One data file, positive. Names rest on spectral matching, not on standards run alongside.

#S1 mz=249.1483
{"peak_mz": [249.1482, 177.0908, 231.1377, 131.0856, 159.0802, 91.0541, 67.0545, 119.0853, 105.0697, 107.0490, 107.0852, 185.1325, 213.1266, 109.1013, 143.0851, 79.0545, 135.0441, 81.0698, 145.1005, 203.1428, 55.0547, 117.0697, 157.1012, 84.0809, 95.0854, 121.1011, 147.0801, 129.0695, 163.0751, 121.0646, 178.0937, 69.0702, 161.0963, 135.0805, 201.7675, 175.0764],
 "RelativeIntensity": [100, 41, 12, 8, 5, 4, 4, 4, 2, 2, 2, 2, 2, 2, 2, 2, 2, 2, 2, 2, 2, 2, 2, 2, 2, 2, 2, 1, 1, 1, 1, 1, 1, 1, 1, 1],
 "label": ["C15H21O3+ precursor", "C11H13O2+ (loss of C4H8O)", "C15H19O2+ (loss of H2O)", "C10H11+", "C11H11O+ (loss of C4H10O2)", "C7H7+", "C5H7+", "C9H11+", "C8H9+", "C7H7O+", "C8H11+", "C14H17+ (loss of CH2O2 + H2O)", "C15H17O+ (loss of 2 H2O)", "C8H13+", "C11H11+", "C6H7+", "C8H7O2+", "C6H9+", "C11H13+", "C14H19O+ (loss of CH2O2)", "C4H7+", "C9H9+", "C12H13+ (loss of C3H8O3)", "", "", "", "", "", "", "", "", "", "", "", "", ""]}
ID: The ion is C15H21O3+. Confidence 1.00. Elutes at 188 s.

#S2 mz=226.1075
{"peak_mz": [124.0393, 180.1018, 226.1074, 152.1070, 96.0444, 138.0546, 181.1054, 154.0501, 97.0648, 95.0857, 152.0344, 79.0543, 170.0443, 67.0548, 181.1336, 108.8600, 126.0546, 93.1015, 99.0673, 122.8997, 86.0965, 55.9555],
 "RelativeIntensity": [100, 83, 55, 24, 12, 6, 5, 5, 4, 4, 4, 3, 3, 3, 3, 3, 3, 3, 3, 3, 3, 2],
 "label": ["C6H6NO2+", "C10H14NO2+ (loss of CH2O2)", "C11H16NO4+ precursor", "C9H14NO+ (loss of C2H2O3)", "C5H6NO+", "C7H8NO2+ (loss of C4H8O2)", "", "C7H8NO3+ (loss of C4H8O)", "C6H9O+", "C7H11+", "C7H6NO3+ (loss of C4H10O)", "", "", "", "", "", "", "", "", "", "", ""]}
ID: C11H16NO4+; most likely C11H15NO4 as [M+H]+. No structure assigned. Confidence 0.96. Elutes at 192 s.
Candidates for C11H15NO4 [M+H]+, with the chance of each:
- 0.15 Furoyl-leucine, CC(C)CC(NC(=O)c1ccco1)C(=O)O
- 0.06 C=C=CC(=O)C(=O)NC(CC(C)C)C(=O)O (in silico)
- 0.79 none of these

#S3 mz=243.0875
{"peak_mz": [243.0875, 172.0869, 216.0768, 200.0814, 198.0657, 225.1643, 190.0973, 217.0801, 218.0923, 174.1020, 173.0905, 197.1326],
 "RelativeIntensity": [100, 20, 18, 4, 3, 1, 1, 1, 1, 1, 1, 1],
 "label": ["C12H11N4O2+ precursor", "C10H10N3+ (loss of C2HNO2)", "C11H10N3O2+ (loss of HCN)", "C11H10N3O+ (loss of HNCO)", "C11H8N3O+ (loss of CH3NO)", "", "", "", "", "", "", ""]}
ID: Neutral formula C12H10N4O2 ([M+H]+); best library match lumichrome, SMILES Cc1cc2nc3[nH]c(=O)[nH]c(=O)c3nc2cc1C. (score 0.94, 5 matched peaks). Elutes at 194 s.

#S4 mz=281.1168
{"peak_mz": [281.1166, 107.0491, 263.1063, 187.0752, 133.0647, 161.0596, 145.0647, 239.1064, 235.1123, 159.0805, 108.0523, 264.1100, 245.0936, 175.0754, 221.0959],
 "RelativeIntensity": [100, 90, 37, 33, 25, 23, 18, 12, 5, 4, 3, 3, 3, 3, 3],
 "label": ["C18H17O3+ precursor", "C7H7O+", "C18H15O2+ (loss of H2O)", "C12H11O2+ (loss of C6H6O)", "C9H9O+", "C10H9O2+", "C10H9O+", "C16H15O2+ (loss of C2H2O)", "C17H15O+ (loss of CH2O2)", "C11H11O+", "", "", "", "", ""]}
ID: The ion is C18H17O3+. Confidence 1.00. Elutes at 195 s.

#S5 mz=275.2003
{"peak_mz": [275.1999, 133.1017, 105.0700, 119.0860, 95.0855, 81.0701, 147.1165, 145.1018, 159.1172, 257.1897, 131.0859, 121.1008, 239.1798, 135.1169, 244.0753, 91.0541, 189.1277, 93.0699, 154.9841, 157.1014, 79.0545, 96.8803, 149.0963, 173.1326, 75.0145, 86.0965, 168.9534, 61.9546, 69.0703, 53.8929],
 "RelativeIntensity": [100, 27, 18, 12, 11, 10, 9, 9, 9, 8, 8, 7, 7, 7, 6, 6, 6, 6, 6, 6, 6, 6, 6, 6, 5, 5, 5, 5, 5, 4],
 "label": ["C18H27O2+ precursor", "C10H13+", "C8H9+", "C9H11+", "C7H11+", "C6H9+", "C11H15+", "C11H13+", "C12H15+", "C18H25O+ (loss of H2O)", "C10H11+", "C9H13+", "C18H23+ (loss of 2 H2O)", "C10H15+", "", "C7H7+", "C13H17O+ (loss of C5H10O)", "C7H9+", "", "C12H13+", "C6H7+", "", "C10H13O+", "C13H17+", "", "", "", "", "C5H9+", ""]}
ID: The ion is best explained as C18H27O2+. Elutes at 198 s.

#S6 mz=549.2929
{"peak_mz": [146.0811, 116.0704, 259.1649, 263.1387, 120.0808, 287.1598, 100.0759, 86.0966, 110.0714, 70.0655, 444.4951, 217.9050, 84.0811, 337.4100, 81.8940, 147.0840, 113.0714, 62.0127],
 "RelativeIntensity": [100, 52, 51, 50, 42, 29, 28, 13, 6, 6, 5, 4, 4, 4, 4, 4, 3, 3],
 "label": ["C6H12NO3+", "C5H10NO2+", "C12H23N2O4+", "C14H19N2O3+", "C8H10N+", "C13H23N2O5+", "C5H10NO+", "C5H12N+", "C5H8N3+", "C4H8N+", "", "", "C5H10N+", "", "", "", "", ""]}
ID: C27H41N4O8+; most likely C27H40N4O8 as [M+H]+. No structure assigned. Class: Carboxylic acids and derivatives. Confidence 0.96. Elutes at 190 s.

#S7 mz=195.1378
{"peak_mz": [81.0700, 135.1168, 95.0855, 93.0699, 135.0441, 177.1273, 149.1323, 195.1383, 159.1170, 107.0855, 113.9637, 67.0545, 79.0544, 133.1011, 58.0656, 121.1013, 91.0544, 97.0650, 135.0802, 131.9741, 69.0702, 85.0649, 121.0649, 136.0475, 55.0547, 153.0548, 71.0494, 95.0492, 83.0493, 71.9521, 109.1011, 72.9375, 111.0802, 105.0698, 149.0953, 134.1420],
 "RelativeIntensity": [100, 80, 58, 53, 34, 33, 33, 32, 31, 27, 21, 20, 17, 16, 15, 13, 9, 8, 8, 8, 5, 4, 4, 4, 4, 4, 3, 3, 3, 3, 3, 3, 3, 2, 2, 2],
 "label": ["C6H9+", "C10H15+ (loss of C2H4O2)", "C7H11+", "C7H9+", "", "C12H17O+ (loss of H2O)", "C11H17+ (loss of CH2O2)", "C12H19O2+ precursor", "C12H15+ (loss of 2 H2O)", "C8H11+ (loss of C4H8O2)", "", "C5H7+", "C6H7+", "C10H13+ (loss of C2H6O2)", "", "C9H13+ (loss of C3H6O2)", "C7H7+", "C6H9O+ (loss of C6H10O)", "C9H11O+ (loss of C3H8O)", "", "C5H9+", "C5H9O+", "C8H9O+ (loss of C4H10O)", "", "", "", "", "", "", "", "", "", "", "", "", ""]}
ID: The ion is C12H19O2+. Class: Lactones. Confidence 1.00. Elutes at 199 s.

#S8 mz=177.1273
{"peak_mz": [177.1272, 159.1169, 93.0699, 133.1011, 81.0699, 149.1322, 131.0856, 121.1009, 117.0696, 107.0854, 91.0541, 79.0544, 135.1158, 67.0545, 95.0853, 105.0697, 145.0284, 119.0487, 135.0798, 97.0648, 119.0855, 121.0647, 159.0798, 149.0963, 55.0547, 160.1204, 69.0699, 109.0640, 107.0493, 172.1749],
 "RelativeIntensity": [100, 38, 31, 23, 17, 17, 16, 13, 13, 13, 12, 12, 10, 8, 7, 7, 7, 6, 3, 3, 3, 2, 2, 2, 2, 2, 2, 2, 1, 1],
 "label": ["C12H17O+ precursor", "C12H15+ (loss of H2O)", "C7H9+ (loss of C5H8O)", "C10H13+ (loss of C2H4O)", "C6H9+ (loss of C6H8O)", "C11H17+ (loss of CO)", "C10H11+ (loss of C2H6O)", "C9H13+ (loss of C3H4O)", "C9H9+ (loss of C3H8O)", "C8H11+ (loss of C4H6O)", "C7H7+ (loss of C5H10O)", "C6H7+ (loss of C6H10O)", "C10H15+ (loss of C2H2O)", "C5H7+", "C7H11+ (loss of C5H6O)", "C8H9+ (loss of C4H8O)", "", "C8H7O+ (loss of C4H10)", "C9H11O+ (loss of C3H6)", "C6H9O+ (loss of C6H8)", "C9H11+ (loss of C3H6O)", "C8H9O+ (loss of C4H8)", "", "C10H13O+ (loss of C2H4)", "C4H7+", "", "C5H9+", "C7H9O+ (loss of C5H8)", "", ""]}
ID: The ion is C12H17O+. Confidence 1.00. May be an in-source fragment of S7. Elutes at 199 s.

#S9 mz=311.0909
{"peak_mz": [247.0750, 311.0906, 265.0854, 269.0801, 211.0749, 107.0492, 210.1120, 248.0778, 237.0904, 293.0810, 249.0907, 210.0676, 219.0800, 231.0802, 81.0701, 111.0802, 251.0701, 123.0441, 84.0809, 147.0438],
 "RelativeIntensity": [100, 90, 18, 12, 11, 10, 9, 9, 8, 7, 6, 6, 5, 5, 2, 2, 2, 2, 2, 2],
 "label": ["C17H11O2+ (loss of CH2O2 + H2O)", "C18H15O5+ precursor", "C17H13O3+ (loss of CH2O2)", "C16H13O4+ (loss of C2H2O)", "C14H11O2+", "C7H7O+", "", "", "C16H13O2+ (loss of C2H2O3)", "C18H13O4+ (loss of H2O)", "C17H13O2+ (loss of CH2O3)", "", "C16H11O+ (loss of C2H4O4)", "C17H11O+ (loss of CH4O4)", "", "", "", "", "", ""]}
ID: The ion is C18H15O5+. Confidence 0.99. Elutes at 191 s.

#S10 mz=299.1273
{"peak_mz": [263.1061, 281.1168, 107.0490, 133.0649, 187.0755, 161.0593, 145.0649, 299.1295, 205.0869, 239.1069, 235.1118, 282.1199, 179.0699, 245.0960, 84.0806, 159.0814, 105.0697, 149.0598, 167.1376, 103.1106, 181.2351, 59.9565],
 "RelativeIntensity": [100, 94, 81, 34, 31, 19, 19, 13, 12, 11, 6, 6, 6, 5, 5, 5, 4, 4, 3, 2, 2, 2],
 "label": ["C18H15O2+ (loss of 2 H2O)", "C18H17O3+ (loss of H2O)", "C7H7O+ (*Cc1cccc(O)c1)", "C9H9O+", "C12H11O2+", "C10H9O2+", "C10H9O+", "C18H19O4+ precursor", "", "C16H15O2+ (loss of C2H4O2)", "C17H15O+ (loss of CH2O2 + H2O)", "", "C10H11O3+", "", "", "C11H11O+", "", "C9H9O2+", "", "", "", ""]}
ID: Neutral formula C18H18O4 ([M+H]+); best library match Enterolactone, SMILES O=C1OCC(Cc2cccc(O)c2)C1Cc1cccc(O)c1. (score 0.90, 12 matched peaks). Elutes at 196 s.

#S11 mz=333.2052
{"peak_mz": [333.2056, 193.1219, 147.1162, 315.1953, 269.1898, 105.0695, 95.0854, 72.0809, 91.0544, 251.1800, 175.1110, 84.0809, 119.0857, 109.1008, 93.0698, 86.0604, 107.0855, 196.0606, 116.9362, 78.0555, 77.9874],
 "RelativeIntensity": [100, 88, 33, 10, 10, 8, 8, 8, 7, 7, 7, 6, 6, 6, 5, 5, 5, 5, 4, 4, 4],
 "label": ["C20H29O4+ precursor", "C12H17O2+", "C11H15+", "C20H27O3+ (loss of H2O)", "C19H25O+ (loss of CH2O2 + H2O)", "C8H9+", "C7H11+", "", "C7H7+", "C19H23+ (loss of CH6O4)", "C12H15O+", "", "C9H11+", "C8H13+", "C7H9+", "", "C8H11+", "", "", "", ""]}
ID: The ion is C20H29O4+. Confidence 1.00. Elutes at 193 s.

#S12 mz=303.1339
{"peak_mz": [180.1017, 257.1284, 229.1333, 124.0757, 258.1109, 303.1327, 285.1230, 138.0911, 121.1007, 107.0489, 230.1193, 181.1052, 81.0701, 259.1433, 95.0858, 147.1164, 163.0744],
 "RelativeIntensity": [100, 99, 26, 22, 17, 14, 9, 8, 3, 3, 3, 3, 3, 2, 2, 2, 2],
 "label": ["C10H14NO2+", "C15H17N2O2+ (loss of CH2O2)", "C14H17N2O+ (loss of C2H2O3)", "C7H10NO+", "", "C16H19N2O4+ precursor", "C16H17N2O3+ (loss of H2O)", "C8H12NO+", "", "", "", "", "", "", "", "", ""]}
ID: C16H19N2O4+; most likely C16H18N2O4 as [M+H]+. No structure assigned. Confidence 0.91. Elutes at 199 s.
Candidates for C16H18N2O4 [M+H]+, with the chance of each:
- 0.17 C=CC1=C(C)C(=CC2=C(C)C(CCC(=O)O)C(=O)N2)NC1=O
- 0.83 none of these

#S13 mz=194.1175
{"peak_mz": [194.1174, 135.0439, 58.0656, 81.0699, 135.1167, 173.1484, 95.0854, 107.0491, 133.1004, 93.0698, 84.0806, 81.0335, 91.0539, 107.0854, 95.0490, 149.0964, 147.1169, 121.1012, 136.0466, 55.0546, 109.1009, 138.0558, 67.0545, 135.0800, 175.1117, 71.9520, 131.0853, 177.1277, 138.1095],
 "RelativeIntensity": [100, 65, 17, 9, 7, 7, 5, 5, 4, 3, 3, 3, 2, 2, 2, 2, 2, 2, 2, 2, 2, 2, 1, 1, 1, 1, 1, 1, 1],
 "label": ["C11H16NO2+ precursor", "C8H7O2+ (loss of C3H9N)", "C3H8N+", "C6H9+", "C10H15+ (loss of CHNO2)", "", "C7H11+ (loss of C4H5NO2)", "C7H7O+ (loss of C4H9NO)", "C10H13+ (loss of CH3NO2)", "C7H9+", "C5H10N+", "", "", "", "", "", "", "", "", "", "", "", "", "", "", "", "", "", ""]}
ID: The ion is C11H16NO2+. Confidence 1.00. Elutes at 197 s.
Candidates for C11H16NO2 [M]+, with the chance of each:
- 0.30 (4-carboxyphenyl)methyl-trimethylazanium, C[N+](C)(C)Cc1ccc(C(=O)O)cc1
- 0.70 none of these

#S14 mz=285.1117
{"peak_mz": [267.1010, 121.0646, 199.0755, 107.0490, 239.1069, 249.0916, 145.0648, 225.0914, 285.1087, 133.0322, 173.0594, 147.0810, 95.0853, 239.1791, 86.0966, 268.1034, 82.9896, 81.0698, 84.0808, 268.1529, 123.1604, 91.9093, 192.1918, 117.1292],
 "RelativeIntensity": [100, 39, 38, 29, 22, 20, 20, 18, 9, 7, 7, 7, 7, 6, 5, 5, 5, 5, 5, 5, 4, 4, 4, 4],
 "label": ["C17H15O3+ (loss of H2O)", "C8H9O+", "C13H11O2+ (loss of C4H6O2)", "C7H7O+", "C16H15O2+ (loss of CH2O2)", "C17H13O2+ (loss of 2 H2O)", "C10H9O+", "C15H13O2+ (loss of C2H4O2)", "C17H17O4+ precursor", "", "C11H9O2+", "C10H11O+", "C7H11+", "", "", "", "", "C6H9+", "", "", "", "", "", ""]}
ID: C17H17O4+; most likely C17H16O4 as [M+H]+. No structure assigned. Confidence 0.93. Elutes at 190 s.

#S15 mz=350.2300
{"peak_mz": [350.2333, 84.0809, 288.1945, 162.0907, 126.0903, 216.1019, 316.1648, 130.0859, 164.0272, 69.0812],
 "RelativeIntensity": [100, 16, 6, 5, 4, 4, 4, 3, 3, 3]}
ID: Unknown. Elutes at 194 s.

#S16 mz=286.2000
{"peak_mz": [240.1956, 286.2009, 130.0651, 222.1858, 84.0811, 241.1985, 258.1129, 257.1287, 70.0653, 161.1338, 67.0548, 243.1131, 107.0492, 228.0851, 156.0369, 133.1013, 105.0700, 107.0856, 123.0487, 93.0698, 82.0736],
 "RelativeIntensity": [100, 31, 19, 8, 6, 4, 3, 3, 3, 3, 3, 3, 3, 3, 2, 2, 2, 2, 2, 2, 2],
 "label": ["C14H26NO2+ (loss of CH2O2)", "C15H28NO4+ precursor", "C9H8N+", "C14H24NO+ (loss of CH2O2 + H2O)", "C5H10N+", "", "", "", "", "", "", "", "", "", "", "", "", "", "", "", ""]}
ID: The ion is C15H28NO4+. Class: Carboxylic acids and derivatives. Confidence 0.98. Elutes at 193 s.

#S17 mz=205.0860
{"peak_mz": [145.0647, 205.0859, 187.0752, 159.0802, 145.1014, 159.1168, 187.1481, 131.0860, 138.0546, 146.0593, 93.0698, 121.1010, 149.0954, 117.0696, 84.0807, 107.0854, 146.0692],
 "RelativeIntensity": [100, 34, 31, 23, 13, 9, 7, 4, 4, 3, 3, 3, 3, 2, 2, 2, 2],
 "label": ["C10H9O+ (loss of C2H4O2)", "C12H13O3+ precursor", "C12H11O2+ (loss of H2O)", "C11H11O+ (loss of CH2O2)", "", "", "", "", "", "", "", "", "", "", "", "", ""]}
ID: The ion is C12H13O3+. Confidence 1.00. Elutes at 197 s.

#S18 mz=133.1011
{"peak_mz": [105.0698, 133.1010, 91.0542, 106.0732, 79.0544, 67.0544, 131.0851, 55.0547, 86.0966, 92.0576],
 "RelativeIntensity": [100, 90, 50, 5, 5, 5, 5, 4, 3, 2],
 "label": ["C8H9+ (loss of C2H4)", "C10H13+ precursor", "C7H7+ (loss of C3H6)", "", "C6H7+ (loss of C4H6)", "C5H7+ (loss of C5H6)", "", "", "", ""]}
ID: The ion is C10H13+. Confidence 1.00. Elutes at 191 s.

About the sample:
Organism or sample type: Mus musculus
Instrument: Q Exactive
Latitude and longitude as deposited: 42.06 N, 87.67 W
Sleep: ad libitum
Treatment: MV
Extract: methanol-water (1:1)
Strain: C57BL/6N
Time: necropsy
Material: stool
Method: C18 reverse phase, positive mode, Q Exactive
Dataset: ONR Primary - Stool
